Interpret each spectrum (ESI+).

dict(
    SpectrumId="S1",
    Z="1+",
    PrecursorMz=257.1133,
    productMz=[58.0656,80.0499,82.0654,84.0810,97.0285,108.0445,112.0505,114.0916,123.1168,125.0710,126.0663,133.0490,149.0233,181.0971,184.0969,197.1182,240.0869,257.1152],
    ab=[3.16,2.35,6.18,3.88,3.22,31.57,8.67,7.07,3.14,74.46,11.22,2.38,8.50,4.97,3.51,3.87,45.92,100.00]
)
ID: No annotation. Retention time: 25 s.

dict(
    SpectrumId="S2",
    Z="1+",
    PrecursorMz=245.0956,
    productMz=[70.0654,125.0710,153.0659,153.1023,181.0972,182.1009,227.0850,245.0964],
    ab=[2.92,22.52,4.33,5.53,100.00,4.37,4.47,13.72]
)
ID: Likely formula C10H16N2O3S ([M+H]+, ion C10H17N2O3S+). Likely class: Carboxylic acids and derivatives. Estimated probability 1.00. Retention time: 27 s.
Candidates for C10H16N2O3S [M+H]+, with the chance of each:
56% Cyclo(L-Pro-OMet), C[S+]([O-])CCC1NC(=O)C2CCCN2C1=O
44% none of these
Fragment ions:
125.0710 = C6H9N2O+
153.0659 = C7H9N2O2+
153.1023 = C8H13N2O+
181.0972 = C9H13N2O2+
227.0850 = C10H15N2O2S+
245.0964 = C10H17N2O3S+ (precursor)

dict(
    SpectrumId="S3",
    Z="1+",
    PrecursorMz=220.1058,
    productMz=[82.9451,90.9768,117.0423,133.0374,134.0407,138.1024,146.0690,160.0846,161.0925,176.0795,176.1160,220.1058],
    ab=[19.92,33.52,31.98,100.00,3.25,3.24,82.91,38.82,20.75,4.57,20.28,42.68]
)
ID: Likely formula C9H15N3O2 ([M+Na]+, ion C9H15N3NaO2+). Likely class: Carboxylic acids and derivatives. Estimated probability 0.97. Retention time: 16 s.
Candidates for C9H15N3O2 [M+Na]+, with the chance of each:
35% Hercynine, C[N+](C)(C)C(Cc1cnc[nH]1)C(=O)[O-]
10% 2-[ethyl(methyl)amino]-3-(1H-imidazol-5-yl)propanoic acid, CCN(C)C(Cc1cnc[nH]1)C(=O)O
55% none of these
Fragment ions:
117.0423 = C5H6N2Na+
133.0374 = C5H6N2NaO+
146.0690 = C6H9N3Na+
160.0846 = C7H11N3Na+
176.0795 = C7H11N3NaO+
176.1160 = C8H15N3Na+
220.1058 = C9H15N3NaO2+ (precursor)

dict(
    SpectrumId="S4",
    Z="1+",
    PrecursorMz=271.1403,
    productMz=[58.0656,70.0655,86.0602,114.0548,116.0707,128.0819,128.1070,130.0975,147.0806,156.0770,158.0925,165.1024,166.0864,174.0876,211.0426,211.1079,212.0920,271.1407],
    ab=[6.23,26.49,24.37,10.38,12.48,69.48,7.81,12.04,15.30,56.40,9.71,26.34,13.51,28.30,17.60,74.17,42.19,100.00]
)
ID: Likely formula C11H18N4O4 ([M+H]+, ion C11H19N4O4+). Likely class: Carboxylic acids and derivatives. Estimated probability 0.98. Retention time: 35 s.
Candidates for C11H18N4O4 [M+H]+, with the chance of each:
19% N=C(N)NCCCC(=O)C(=O)N1CCCC1C(=O)O (in silico)
81% none of these
Fragment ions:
58.0656 = C3H8N+
70.0655 = C4H8N+
86.0602 = C4H8NO+
114.0548 = C5H8NO2+
116.0707 = C5H10NO2+
128.0819 = C5H10N3O+
128.1070 = C7H14NO+
130.0975 = C5H12N3O+
156.0770 = C6H10N3O2+
158.0925 = C6H12N3O2+
165.1024 = C9H13N2O+
166.0864 = C9H12NO2+
174.0876 = C6H12N3O3+
211.1079 = C10H15N2O3+
212.0920 = C10H14NO4+
271.1407 = C11H19N4O4+ (precursor)

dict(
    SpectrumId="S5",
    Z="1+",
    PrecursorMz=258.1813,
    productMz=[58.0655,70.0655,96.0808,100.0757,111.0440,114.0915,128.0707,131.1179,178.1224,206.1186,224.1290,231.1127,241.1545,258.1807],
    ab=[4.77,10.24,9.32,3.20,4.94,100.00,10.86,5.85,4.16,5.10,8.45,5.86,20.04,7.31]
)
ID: Likely formula C12H23N3O3 ([M+H]+, ion C12H24N3O3+). Likely class: Fatty Acyls. Estimated probability 0.96. Retention time: 39 s.
Candidates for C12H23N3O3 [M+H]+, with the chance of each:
18% NC(=O)CCCCCNC(=O)CCCCC(N)=O (in silico)
82% none of these
Fragment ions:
58.0655 = C3H8N+
70.0655 = C4H8N+
96.0808 = C6H10N+
111.0440 = C6H7O2+
114.0915 = C6H12NO+
128.0707 = C6H10NO2+
131.1179 = C6H15N2O+
178.1224 = C11H16NO+
241.1545 = C12H21N2O3+
258.1807 = C12H24N3O3+ (precursor)

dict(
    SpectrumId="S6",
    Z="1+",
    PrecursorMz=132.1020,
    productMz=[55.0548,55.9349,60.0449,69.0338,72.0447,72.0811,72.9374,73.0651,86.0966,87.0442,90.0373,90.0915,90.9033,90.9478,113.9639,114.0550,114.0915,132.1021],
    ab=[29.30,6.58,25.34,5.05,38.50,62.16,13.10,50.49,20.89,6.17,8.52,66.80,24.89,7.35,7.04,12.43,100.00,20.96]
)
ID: Likely formula C6H13NO2 ([M+H]+, ion C6H14NO2+). Likely class: Carboxylic acids and derivatives. Estimated probability 0.96. Retention time: 24 s.
Candidates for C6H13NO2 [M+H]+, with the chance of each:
48% N-(4-hydroxybutyl)acetamide, CC(=O)NCCCCO
52% none of these
Fragment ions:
55.0548 = C4H7+
60.0449 = C2H6NO+
69.0338 = C4H5O+
72.0447 = C3H6NO+
72.0811 = C4H10N+
73.0651 = C4H9O+
86.0966 = C5H12N+
87.0442 = C4H7O2+
90.0915 = C4H12NO+
114.0915 = C6H12NO+
132.1021 = C6H14NO2+ (precursor)

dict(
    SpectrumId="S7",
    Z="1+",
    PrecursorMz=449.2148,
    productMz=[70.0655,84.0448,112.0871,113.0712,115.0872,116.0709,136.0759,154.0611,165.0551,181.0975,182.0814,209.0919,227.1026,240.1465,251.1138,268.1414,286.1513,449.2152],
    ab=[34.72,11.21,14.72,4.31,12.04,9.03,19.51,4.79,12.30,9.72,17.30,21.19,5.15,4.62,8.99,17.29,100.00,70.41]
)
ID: Likely formula C20H28N6O6 ([M+H]+, ion C20H29N6O6+). Estimated probability 0.96. Retention time: 44 s.
Fragment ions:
70.0655 = C4H8N+
84.0448 = C4H6NO+
112.0871 = C5H10N3+
113.0712 = C5H9N2O+
115.0872 = C5H11N2O+
116.0709 = C5H10NO2+
136.0759 = C8H10NO+
154.0611 = C6H8N3O2+
165.0551 = C9H9O3+
181.0975 = C9H13N2O2+
182.0814 = C9H12NO3+
209.0919 = C10H13N2O3+
227.1026 = C10H15N2O4+
240.1465 = C10H18N5O2+
251.1138 = C11H15N4O3+
268.1414 = C11H18N5O3+
286.1513 = C11H20N5O4+
449.2152 = C20H29N6O6+ (precursor)

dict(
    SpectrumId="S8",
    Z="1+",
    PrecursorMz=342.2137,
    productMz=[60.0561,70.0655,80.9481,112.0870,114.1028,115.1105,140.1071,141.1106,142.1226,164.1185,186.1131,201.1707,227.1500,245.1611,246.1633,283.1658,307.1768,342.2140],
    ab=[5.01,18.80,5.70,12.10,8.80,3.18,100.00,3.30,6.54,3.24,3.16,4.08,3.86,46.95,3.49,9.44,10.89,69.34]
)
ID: Likely formula C15H27N5O4 ([M+H]+, ion C15H28N5O4+). Estimated probability 0.98. Retention time: 20 s.
Fragment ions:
70.0655 = C4H8N+
112.0870 = C5H10N3+
114.1028 = C5H12N3+
140.1071 = C8H14NO+
142.1226 = C8H16NO+
201.1707 = C9H21N4O+
245.1611 = C10H21N4O3+
283.1658 = C14H23N2O4+
307.1768 = C15H23N4O3+
342.2140 = C15H28N5O4+ (precursor)

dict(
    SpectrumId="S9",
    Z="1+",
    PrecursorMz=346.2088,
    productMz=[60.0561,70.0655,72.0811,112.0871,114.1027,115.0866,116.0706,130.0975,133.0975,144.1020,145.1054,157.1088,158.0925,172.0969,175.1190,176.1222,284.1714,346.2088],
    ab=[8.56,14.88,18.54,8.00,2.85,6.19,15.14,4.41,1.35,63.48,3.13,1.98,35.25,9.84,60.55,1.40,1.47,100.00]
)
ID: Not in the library, but it fragments like isoleucylarginine (CCC(C)C(N)C(=O)NC(CCCN=C(N)N)C(=O)O) offset by +58.0055 = +C2H2O2. Ion C14H28N5O5+, neutral C14H27N5O5. The link is tentative. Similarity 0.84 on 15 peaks. Retention time: 36 s.
Fragment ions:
70.0655 = C4H8N+
72.0811 = C4H10N+
112.0871 = C5H10N3+
114.1027 = C5H12N3+
115.0866 = C5H11N2O+
116.0706 = C5H10NO2+
130.0975 = C5H12N3O+
133.0975 = C5H13N2O2+
144.1020 = C7H14NO2+
157.1088 = C6H13N4O+
158.0925 = C6H12N3O2+
175.1190 = C6H15N4O2+
346.2088 = C14H28N5O5+ (precursor)

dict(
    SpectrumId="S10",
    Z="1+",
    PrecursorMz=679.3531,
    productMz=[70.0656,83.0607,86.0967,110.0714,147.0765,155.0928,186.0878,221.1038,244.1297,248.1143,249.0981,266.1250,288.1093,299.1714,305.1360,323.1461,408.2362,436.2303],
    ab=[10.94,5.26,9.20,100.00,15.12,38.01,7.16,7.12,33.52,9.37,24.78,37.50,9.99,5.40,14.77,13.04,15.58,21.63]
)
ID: Likely formula C29H46N10O9 ([M+H]+, ion C29H47N10O9+). Likely class: Polypeptides. Estimated probability 1.00. Retention time: 45 s.
Candidates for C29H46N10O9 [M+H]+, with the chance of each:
42% CC(C)CC(NC(=O)CNC(=O)C(CCC(N)=O)NC(=O)C(N)Cc1cnc[nH]1)C(=O)N1CCCC1C(=O)NC(CCC(N)=O)C(=O)O
5% CCC(C)C(NC(=O)CNC(=O)C(CCC(N)=O)NC(=O)C(N)Cc1cnc[nH]1)C(=O)N1CCCC1C(=O)NC(CCC(N)=O)C(=O)O (in silico)
53% none of these
Fragment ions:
70.0656 = C4H8N+
83.0607 = C4H7N2+
86.0967 = C5H12N+
110.0714 = C5H8N3+
147.0765 = C5H11N2O3+
155.0928 = C6H11N4O+
186.0878 = C7H12N3O3+
221.1038 = C10H13N4O2+
244.1297 = C10H18N3O4+
248.1143 = C11H14N5O2+
266.1250 = C11H16N5O3+
288.1093 = C13H14N5O3+
299.1714 = C13H23N4O4+
305.1360 = C13H17N6O3+
408.2362 = C18H30N7O4+

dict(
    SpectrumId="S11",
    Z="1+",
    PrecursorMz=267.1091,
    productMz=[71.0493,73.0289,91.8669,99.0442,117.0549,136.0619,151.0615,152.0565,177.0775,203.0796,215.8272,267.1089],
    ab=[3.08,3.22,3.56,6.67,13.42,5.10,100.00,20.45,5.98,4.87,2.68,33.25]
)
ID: Likely formula C11H14N4O4 ([M+H]+, ion C11H15N4O4+). Estimated probability 0.95. Retention time: 37 s.
Candidates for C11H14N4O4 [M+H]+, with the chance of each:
23% Nc1nc2c(ccn2C2CC(O)C(CO)O2)c(=O)[nH]1
77% none of these
Fragment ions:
99.0442 = C5H7O2+
117.0549 = C5H9O3+
151.0615 = C6H7N4O+
177.0775 = C8H9N4O+
267.1089 = C11H15N4O4+ (precursor)

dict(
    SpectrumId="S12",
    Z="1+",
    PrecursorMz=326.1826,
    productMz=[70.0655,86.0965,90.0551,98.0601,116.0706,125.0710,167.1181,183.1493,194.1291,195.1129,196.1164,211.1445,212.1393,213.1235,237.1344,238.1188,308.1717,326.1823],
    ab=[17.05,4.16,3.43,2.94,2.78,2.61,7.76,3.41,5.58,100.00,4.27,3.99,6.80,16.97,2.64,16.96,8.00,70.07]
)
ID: Tentative composition C14H24N5O4+. Estimated probability 0.81. Retention time: 33 s.
Fragment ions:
70.0655 = C4H8N+
86.0965 = C5H12N+
167.1181 = C9H15N2O+
194.1291 = C10H16N3O+
195.1129 = C10H15N2O2+
212.1393 = C10H18N3O2+
213.1235 = C10H17N2O3+
238.1188 = C11H16N3O3+
308.1717 = C14H22N5O3+
326.1823 = C14H24N5O4+ (precursor)

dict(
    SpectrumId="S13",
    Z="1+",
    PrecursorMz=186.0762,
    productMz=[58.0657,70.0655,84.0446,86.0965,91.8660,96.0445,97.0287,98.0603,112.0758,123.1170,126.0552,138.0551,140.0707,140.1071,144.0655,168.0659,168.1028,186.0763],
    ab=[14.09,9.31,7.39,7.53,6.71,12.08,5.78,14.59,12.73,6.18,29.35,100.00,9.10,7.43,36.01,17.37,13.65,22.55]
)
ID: Composition C8H12NO4+; not identified further. Likely class: Organooxygen compounds. Estimated probability 1.00. Retention time: 39 s.
Fragment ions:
58.0657 = C3H8N+
70.0655 = C4H8N+
84.0446 = C4H6NO+
86.0965 = C5H12N+
96.0445 = C5H6NO+
97.0287 = C5H5O2+
98.0603 = C5H8NO+
112.0758 = C6H10NO+
126.0552 = C6H8NO2+
138.0551 = C7H8NO2+
140.0707 = C7H10NO2+
144.0655 = C6H10NO3+
168.0659 = C8H10NO3+
186.0763 = C8H12NO4+ (precursor)

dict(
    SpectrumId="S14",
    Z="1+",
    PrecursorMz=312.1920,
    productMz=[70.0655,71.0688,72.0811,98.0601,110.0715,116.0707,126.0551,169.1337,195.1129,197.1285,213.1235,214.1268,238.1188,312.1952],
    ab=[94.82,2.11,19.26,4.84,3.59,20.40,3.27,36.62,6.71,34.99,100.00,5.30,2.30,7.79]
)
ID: [M+H]+ of Val-pro-pro (C15H25N3O4); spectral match. C1CCN(C(=O)C2CCCN2C(=O)C(N)C(C)C)C1C(=O)O. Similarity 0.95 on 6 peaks. Retention time: 30 s.
Fragment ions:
70.0655 = C4H8N+ pyrrolinium (proline/pyrrolidine immonium)
72.0811 = C4H10N+ valine immonium
116.0707 = C5H10NO2+ from *N1CCCC1C(=O)O
169.1337 = C9H17N2O+ from *C1CCCN1C(=O)C(N)C(C)C
197.1285 = C10H17N2O2+ from *C(=O)C1CCCN1C(=O)C(N)C(C)C
213.1235 = C10H17N2O3+ from *N1CCCC1C(=O)N1CCCC1C(=O)O
312.1952 = C15H26N3O4+ (precursor)

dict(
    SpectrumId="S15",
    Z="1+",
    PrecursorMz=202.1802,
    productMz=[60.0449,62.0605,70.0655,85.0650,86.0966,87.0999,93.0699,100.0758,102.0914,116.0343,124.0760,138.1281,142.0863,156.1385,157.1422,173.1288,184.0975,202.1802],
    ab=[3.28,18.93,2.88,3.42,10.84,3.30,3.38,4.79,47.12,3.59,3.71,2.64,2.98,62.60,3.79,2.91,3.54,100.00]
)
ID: Likely formula C11H23NO2 ([M+H]+, ion C11H24NO2+). Estimated probability 0.95. Retention time: 36 s.
Candidates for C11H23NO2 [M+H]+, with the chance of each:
12% 4-Hydroxy-1-(2-hydroxyethyl)-2,2,6,6-tetramethylpiperidine, CC1(C)CC(O)CC(C)(C)N1CCO
88% none of these
Fragment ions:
60.0449 = C2H6NO+
62.0605 = C2H8NO+
70.0655 = C4H8N+
85.0650 = C5H9O+
86.0966 = C5H12N+
93.0699 = C7H9+
100.0758 = C5H10NO+
102.0914 = C5H12NO+
138.1281 = C9H16N+
156.1385 = C9H18NO+
202.1802 = C11H24NO2+ (precursor)

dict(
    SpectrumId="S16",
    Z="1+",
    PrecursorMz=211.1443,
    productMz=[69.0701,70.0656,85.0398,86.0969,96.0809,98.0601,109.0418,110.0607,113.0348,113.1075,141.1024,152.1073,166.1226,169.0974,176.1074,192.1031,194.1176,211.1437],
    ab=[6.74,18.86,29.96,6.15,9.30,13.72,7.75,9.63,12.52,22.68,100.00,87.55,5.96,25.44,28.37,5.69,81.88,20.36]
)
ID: Composition C11H19N2O2+; not identified further. Likely class: Carboxylic acids and derivatives. Estimated probability 1.00. Retention time: 48 s.
Fragment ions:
69.0701 = C5H9+
70.0656 = C4H8N+
85.0398 = C3H5N2O+
86.0969 = C5H12N+
96.0809 = C6H10N+
98.0601 = C5H8NO+
110.0607 = C6H8NO+
113.0348 = C4H5N2O2+
113.1075 = C6H13N2+
141.1024 = C7H13N2O+
152.1073 = C9H14NO+
166.1226 = C10H16NO+
169.0974 = C8H13N2O2+
176.1074 = C11H14NO+
194.1176 = C11H16NO2+
211.1437 = C11H19N2O2+ (precursor)

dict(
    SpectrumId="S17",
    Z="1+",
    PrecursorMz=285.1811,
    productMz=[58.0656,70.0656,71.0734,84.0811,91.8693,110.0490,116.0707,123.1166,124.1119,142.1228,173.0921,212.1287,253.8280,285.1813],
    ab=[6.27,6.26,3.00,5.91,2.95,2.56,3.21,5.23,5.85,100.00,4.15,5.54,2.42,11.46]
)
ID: Likely formula C14H24N2O4 ([M+H]+, ion C14H25N2O4+). Likely class: Carboxylic acids and derivatives. Estimated probability 0.95. Retention time: 41 s.
Fragment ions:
58.0656 = C3H8N+
70.0656 = C4H8N+
84.0811 = C5H10N+
123.1166 = C9H15+
124.1119 = C8H14N+
142.1228 = C8H16NO+
173.0921 = C7H13N2O3+
212.1287 = C11H18NO3+
285.1813 = C14H25N2O4+ (precursor)

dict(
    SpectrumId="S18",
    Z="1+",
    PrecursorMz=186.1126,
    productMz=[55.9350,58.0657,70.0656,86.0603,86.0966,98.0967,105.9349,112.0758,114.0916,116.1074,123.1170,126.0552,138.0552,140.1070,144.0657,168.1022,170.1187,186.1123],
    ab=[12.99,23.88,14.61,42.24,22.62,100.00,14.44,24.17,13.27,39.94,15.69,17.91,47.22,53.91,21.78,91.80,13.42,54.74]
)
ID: Composition C9H16NO3+; not identified further. Estimated probability 0.99. Retention time: 43 s.
Fragment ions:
58.0657 = C3H8N+
70.0656 = C4H8N+
86.0603 = C4H8NO+
86.0966 = C5H12N+
98.0967 = C6H12N+
112.0758 = C6H10NO+
114.0916 = C6H12NO+
116.1074 = C6H14NO+
126.0552 = C6H8NO2+
138.0552 = C7H8NO2+
140.1070 = C8H14NO+
144.0657 = C6H10NO3+
168.1022 = C9H14NO2+
186.1123 = C9H16NO3+ (precursor)

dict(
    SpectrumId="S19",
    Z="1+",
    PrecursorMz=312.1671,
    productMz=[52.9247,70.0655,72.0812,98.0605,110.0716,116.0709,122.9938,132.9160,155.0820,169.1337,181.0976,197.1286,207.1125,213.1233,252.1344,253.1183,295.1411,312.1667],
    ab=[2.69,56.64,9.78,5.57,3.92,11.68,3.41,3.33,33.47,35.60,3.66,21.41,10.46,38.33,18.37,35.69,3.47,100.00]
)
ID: Likely formula C13H21N5O4 ([M+H]+, ion C13H22N5O4+). Estimated probability 0.87. Retention time: 45 s.
Fragment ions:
70.0655 = C4H8N+
72.0812 = C4H10N+
98.0605 = C5H8NO+
110.0716 = C5H8N3+
116.0709 = C5H10NO2+
155.0820 = C7H11N2O2+
169.1337 = C9H17N2O+
181.0976 = C9H13N2O2+
197.1286 = C10H17N2O2+
207.1125 = C11H15N2O2+
213.1233 = C10H17N2O3+
252.1344 = C12H18N3O3+
253.1183 = C12H17N2O4+
295.1411 = C13H19N4O4+
312.1667 = C13H22N5O4+ (precursor)

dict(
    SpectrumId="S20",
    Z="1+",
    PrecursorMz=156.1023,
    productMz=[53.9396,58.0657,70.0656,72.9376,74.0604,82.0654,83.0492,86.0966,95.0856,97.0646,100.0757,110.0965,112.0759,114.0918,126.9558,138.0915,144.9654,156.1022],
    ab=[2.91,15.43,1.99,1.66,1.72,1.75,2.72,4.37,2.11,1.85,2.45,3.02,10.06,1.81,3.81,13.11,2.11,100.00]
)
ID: Composition C8H14NO2+; not identified further. Estimated probability 0.98. Retention time: 49 s.
Fragment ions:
58.0657 = C3H8N+
70.0656 = C4H8N+
74.0604 = C3H8NO+
82.0654 = C5H8N+
83.0492 = C5H7O+
86.0966 = C5H12N+
95.0856 = C7H11+
97.0646 = C6H9O+
100.0757 = C5H10NO+
110.0965 = C7H12N+
112.0759 = C6H10NO+
114.0918 = C6H12NO+
138.0915 = C8H12NO+
156.1022 = C8H14NO2+ (precursor)

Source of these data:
Species: Pseudomonas psychrophila
Acquired on: Q Exactive
Preparation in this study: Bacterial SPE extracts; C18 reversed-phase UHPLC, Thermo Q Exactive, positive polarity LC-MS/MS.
Method: C18 RP, positive, Q Exactive
Dose: 3 mM
Treatment: 3 mM iron added
Dataset: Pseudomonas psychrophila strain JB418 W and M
